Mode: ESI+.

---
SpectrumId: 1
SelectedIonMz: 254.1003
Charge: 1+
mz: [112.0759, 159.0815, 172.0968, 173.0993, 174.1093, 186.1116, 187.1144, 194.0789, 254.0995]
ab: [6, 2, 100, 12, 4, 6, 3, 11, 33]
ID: Ion C10H17NNaO5+, likely [M+Na]+ of C10H17NO5; structure open. Class: Carboxylic acids and derivatives. RT = 61 s.
Annotated peaks: 112.0759 C6H10NO+; 172.0968 C8H14NO3+ (loss of C2H3NaO2); 186.1116 C9H16NO3+ (loss of CHNaO2); 194.0789 C8H13NNaO3+ (loss of C2H4O2); 254.0995 C10H17NNaO5+ precursor
Candidates for C10H17NO5 [M+Na]+, with the chance of each: 2-[acetyl(2-acetyloxyethyl)amino]ethyl acetate, CC(=O)OCCN(CCOC(C)=O)C(C)=O: 0.42; (2-acetamido-3-acetyloxybutyl) acetate, CC(=O)NC(COC(C)=O)C(C)OC(C)=O: 0.04; CC(=O)OCC(COC(C)=O)N(C)C(C)=O (in silico): 0.03; not listed: 0.51

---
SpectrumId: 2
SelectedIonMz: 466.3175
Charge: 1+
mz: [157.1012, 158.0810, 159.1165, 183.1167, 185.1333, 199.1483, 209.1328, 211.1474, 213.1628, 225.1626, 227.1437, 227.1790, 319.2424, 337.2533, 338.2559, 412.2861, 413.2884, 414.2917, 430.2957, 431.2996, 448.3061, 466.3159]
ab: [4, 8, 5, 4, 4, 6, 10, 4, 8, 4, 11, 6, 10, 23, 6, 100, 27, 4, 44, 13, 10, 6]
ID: [M+H]+, C26H43NO6, CC(CCC(O)=NCC(=O)O)C1CCC2C3C(O)CC4CC(O)CCC4(C)C3CC(O)C12C, glycocholic acid [level 2]. (Lipids and lipid-like molecules > Steroids and steroid derivatives). RT = 182 s.
Annotated peaks: 157.1012 C12H13+; 158.0810 C7H12NO3+ (piece *C(C)CCC(O)=NCC(=O)O); 159.1165 C12H15+; 183.1167 C14H15+; 185.1333 C14H17+; 199.1483 C15H19+; 209.1328 C16H17+; 211.1474 C16H19+; 213.1628 C16H21+; 225.1626 C17H21+; 227.1437 C16H19O+; 227.1790 C17H23+; 319.2424 C24H31+; 337.2533 C24H33O+; 412.2861 C26H38NO3+ (loss of 3 H2O); 430.2957 C26H40NO4+ (loss of 2 H2O); 448.3061 C26H42NO5+ (loss of H2O); 466.3159 C26H44NO6+ precursor

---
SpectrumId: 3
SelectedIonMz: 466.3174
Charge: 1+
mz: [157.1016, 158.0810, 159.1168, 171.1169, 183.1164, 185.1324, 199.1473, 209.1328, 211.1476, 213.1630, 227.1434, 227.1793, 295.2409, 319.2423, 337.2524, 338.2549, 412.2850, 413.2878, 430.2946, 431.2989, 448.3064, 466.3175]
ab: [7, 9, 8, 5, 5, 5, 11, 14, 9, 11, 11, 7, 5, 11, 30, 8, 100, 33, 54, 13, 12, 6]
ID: C26H43NO6, seen as [M+H]+. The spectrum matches glycocholic acid, CC(CCC(O)=NCC(=O)O)C1CCC2C3C(O)CC4CC(O)CCC4(C)C3CC(O)C12C (MSI level 2). Class: Lipids and lipid-like molecules / Steroids and steroid derivatives. RT = 183 s.
Annotated peaks: 157.1016 C12H13+; 158.0810 C7H12NO3+ (piece *C(C)CCC(O)=NCC(=O)O); 159.1168 C12H15+; 171.1169 C13H15+; 183.1164 C14H15+; 185.1324 C14H17+; 199.1473 C15H19+; 209.1328 C16H17+; 211.1476 C16H19+; 213.1630 C16H21+; 227.1434 C16H19O+; 227.1793 C17H23+; 319.2423 C24H31+; 337.2524 C24H33O+; 412.2850 C26H38NO3+ (loss of 3 H2O); 430.2946 C26H40NO4+ (loss of 2 H2O); 448.3064 C26H42NO5+ (loss of H2O); 466.3175 C26H44NO6+ precursor

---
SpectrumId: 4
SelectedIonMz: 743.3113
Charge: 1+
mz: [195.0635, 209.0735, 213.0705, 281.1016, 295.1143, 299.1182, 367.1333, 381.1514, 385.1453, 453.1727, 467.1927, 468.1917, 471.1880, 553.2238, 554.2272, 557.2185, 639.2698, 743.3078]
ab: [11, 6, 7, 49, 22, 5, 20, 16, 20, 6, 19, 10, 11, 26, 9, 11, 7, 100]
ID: Ion C33H52NaO17+, likely [M+Na]+ of C33H52O17; structure open. Class: Carboxylic acids and derivatives. RT = 263 s.
Annotated peaks: 195.0635 C8H12NaO4+; 213.0705 C17H9+; 281.1016 C14H17O6+; 295.1143 C13H20NaO6+; 367.1333 C25H19O3+; 381.1514 C17H26NaO8+; 467.1927 C23H31O10+; 471.1880 C22H31O11+; 557.2185 C24H38NaO13+; 743.3078 C33H52NaO17+ precursor
Candidates for C33H52O17 [M+Na]+, with the chance of each: COC(=O)CC(C)OC(=O)CC(C)OC(=O)CC(C)OC(=O)CC(C)OC(=O)CC(C)OC(=O)CC(C)OC(=O)CC(C)OC(=O)CC(C)O (in silico): 0.16; not listed: 0.84

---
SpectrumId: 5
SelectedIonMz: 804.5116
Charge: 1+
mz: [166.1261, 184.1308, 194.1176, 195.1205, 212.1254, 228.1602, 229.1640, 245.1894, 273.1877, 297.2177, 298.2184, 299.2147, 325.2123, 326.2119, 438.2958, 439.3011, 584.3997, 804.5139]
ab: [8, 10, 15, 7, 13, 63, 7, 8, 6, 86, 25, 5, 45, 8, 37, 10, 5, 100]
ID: Ion C42H70N5O10+, likely [M+H]+ of C42H69N5O10; structure open. Class: Peptidomimetics. RT = 390 s.
Annotated peaks: 194.1176 C11H16NO2+; 212.1254 C6H18N3O5+; 228.1602 C12H22NO3+; 245.1894 C17H25O+; 297.2177 C16H29N2O3+; 325.2123 C17H29N2O4+; 326.2119 C21H28NO2+; 438.2958 C23H40N3O5+; 584.3997 C29H54N5O7+; 804.5139 C42H70N5O10+ precursor
Candidates for C42H69N5O10 [M+H]+, with the chance of each: Viequeamide a, C#CCCCC1OC(=O)C(C(C)O)N=C(O)C(C(C)C)N(C)C(=O)C2CCCN2C(=O)C(C(C)CC)OC(=O)C(C(C)C)N(C)C(=O)C(C(C)C)N=C(O)C1(C)C: 0.44; C#CCCCC1OC(=O)C(CC)NC(=O)C(C(C)C)N(C)C(=O)C2CCCN2C(=O)C(C(C)CC)OC(=O)C(C(C)C)N(C)C(=O)C(C(C)C)NC(=O)C1(C)CO (in silico): 0.05; not listed: 0.51

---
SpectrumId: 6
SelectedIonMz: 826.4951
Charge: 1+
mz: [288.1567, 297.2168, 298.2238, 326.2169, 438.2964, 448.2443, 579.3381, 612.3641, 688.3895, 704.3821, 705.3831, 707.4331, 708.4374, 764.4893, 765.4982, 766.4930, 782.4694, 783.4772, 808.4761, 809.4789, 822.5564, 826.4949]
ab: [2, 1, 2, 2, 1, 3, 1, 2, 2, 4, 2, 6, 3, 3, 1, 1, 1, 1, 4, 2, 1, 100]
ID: Ion C42H69N5NaO10+, likely [M+Na]+ of C42H69N5O10; structure open. This ion alone may not settle the call. RT = 392 s

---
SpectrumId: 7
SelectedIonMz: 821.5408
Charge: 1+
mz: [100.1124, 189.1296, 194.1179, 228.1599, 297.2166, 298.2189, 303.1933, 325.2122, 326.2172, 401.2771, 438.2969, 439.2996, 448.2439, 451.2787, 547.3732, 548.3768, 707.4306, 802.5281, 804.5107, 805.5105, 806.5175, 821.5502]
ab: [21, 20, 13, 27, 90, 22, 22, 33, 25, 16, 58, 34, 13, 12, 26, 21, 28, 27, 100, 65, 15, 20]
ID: Ion C42H73N6O10+, likely [M+NH4]+ of C42H69N5O10; structure open. Class: Peptidomimetics. RT = 393 s.
Annotated peaks: 100.1124 C6H14N+; 194.1179 C11H16NO2+; 228.1599 C12H22NO3+; 297.2166 C16H29N2O3+; 438.2969 C23H40N3O5+; 448.2439 C23H34N3O6+; 707.4306 C35H59N6O9+; 804.5107 C42H70N5O10+ (loss of NH3); 805.5105 C41H69N6O10+ (loss of CH4)

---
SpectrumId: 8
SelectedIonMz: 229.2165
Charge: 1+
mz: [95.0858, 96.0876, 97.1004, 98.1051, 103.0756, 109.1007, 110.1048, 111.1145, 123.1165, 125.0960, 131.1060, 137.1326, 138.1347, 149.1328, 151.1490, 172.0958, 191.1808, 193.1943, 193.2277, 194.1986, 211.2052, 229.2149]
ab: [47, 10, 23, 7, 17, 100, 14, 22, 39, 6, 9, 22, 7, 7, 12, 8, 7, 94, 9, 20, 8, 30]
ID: Ion C14H29O2+, likely [M+H]+ of C14H28O2; structure open. RT = 429 s.
Annotated peaks: 95.0858 C7H11+; 97.1004 C7H13+; 103.0756 C5H11O2+; 109.1007 C8H13+; 123.1165 C9H15+; 125.0960 C8H13O+; 131.1060 C7H15O2+ (loss of C7H14); 149.1328 C11H17+ (loss of C3H12O2); 151.1490 C11H19+ (loss of C3H10O2); 193.1943 C14H25+ (loss of 2 H2O); 211.2052 C14H27O+ (loss of H2O); 229.2149 C14H29O2+ precursor

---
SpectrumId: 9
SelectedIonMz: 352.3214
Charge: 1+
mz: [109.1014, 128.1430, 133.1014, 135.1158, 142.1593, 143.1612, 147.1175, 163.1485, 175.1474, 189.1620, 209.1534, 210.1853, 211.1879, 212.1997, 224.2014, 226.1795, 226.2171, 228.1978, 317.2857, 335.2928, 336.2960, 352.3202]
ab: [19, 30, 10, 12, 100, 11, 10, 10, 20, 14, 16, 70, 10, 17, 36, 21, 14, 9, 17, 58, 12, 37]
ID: Ion C22H42NO2+, likely [M+H]+ of C22H41NO2; structure open. RT = 445 s.
Annotated peaks: 109.1014 C8H13+; 128.1430 C8H18N+; 133.1014 C10H13+; 135.1158 C10H15+; 142.1593 C9H20N+; 147.1175 C11H15+; 163.1485 C12H19+; 175.1474 C13H19+; 209.1534 C13H21O2+; 210.1853 C13H24NO+; 212.1997 C13H26NO+; 224.2014 C14H26NO+; 226.1795 C13H24NO2+; 226.2171 C14H28NO+; 317.2857 C22H37O+ (loss of H2O + NH3); 335.2928 C22H39O2+ (loss of NH3); 352.3202 C22H42NO2+ precursor

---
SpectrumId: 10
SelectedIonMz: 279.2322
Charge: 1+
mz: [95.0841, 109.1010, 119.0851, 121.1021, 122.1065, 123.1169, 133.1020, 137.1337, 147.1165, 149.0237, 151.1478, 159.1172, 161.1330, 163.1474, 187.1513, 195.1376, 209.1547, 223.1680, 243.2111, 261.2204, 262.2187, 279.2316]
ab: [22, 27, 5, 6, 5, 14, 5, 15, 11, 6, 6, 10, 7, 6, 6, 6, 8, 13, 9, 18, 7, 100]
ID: Composition C18H31O2+; not identified further. RT = 446 s.
Annotated peaks: 109.1010 C8H13+; 119.0851 C9H11+; 121.1021 C9H13+; 123.1169 C9H15+; 133.1020 C10H13+; 147.1165 C11H15+; 151.1478 C11H19+; 161.1330 C12H17+; 163.1474 C12H19+; 195.1376 C12H19O2+ (loss of C6H12); 209.1547 C13H21O2+ (loss of C5H10); 223.1680 C14H23O2+ (loss of C4H8); 243.2111 C18H27+ (loss of 2 H2O); 261.2204 C18H29O+ (loss of H2O); 279.2316 C18H31O2+ precursor

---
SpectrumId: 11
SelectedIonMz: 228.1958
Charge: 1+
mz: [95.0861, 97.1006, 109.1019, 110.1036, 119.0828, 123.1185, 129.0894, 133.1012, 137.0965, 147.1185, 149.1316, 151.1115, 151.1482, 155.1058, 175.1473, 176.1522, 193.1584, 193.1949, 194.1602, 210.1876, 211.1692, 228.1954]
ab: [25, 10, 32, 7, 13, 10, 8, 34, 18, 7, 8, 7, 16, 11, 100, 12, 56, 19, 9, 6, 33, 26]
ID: Composition C13H26NO2+; not identified further. Class: Fatty Acyls. RT = 447 s.
Annotated peaks: 95.0861 C7H11+; 97.1006 C7H13+; 109.1019 C8H13+; 133.1012 C10H13+ (loss of C3H13NO2); 149.1316 C11H17+ (loss of C2H9NO2); 151.1115 C10H15O+ (loss of C3H11NO); 151.1482 C11H19+ (loss of C2H7NO2); 155.1058 C9H15O2+ (loss of C4H11N); 175.1473 C13H19+ (loss of 2 H2O + NH3); 193.1584 C13H21O+ (loss of H2O + NH3); 211.1692 C13H23O2+ (loss of NH3); 228.1954 C13H26NO2+ precursor

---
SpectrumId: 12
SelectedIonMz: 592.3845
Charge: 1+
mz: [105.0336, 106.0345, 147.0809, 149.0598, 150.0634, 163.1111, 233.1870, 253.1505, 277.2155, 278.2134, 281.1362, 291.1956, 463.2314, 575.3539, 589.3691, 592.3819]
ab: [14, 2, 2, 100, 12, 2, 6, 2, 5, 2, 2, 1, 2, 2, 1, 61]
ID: Ion C33H54NO8+, likely [M+NH4]+ of C33H50O8; structure open. Class: Benzene and substituted derivatives. RT = 486 s.
Annotated peaks: 105.0336 C7H5O+; 149.0598 C9H9O2+; 277.2155 C18H29O2+; 592.3819 C33H54NO8+ precursor
Candidates for C33H50O8 [M+NH4]+, with the chance of each: CCCCCCCCc1ccc(OCCOCCOCCOCCOCCOCCOC(=O)c2ccccc2)cc1: 0.16; CC(C)(C)CC(C)(C)c1ccc(OCCOCCOCCOCCOCCOCCOC(=O)c2ccccc2)cc1 (in silico): 0.15; not listed: 0.69

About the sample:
Species: Cyanobacteria
Mass spectrometer: maXis
Project: Cyanobacteria Plate 32 33 34
Tags: cyanobacterial extracts
Accession: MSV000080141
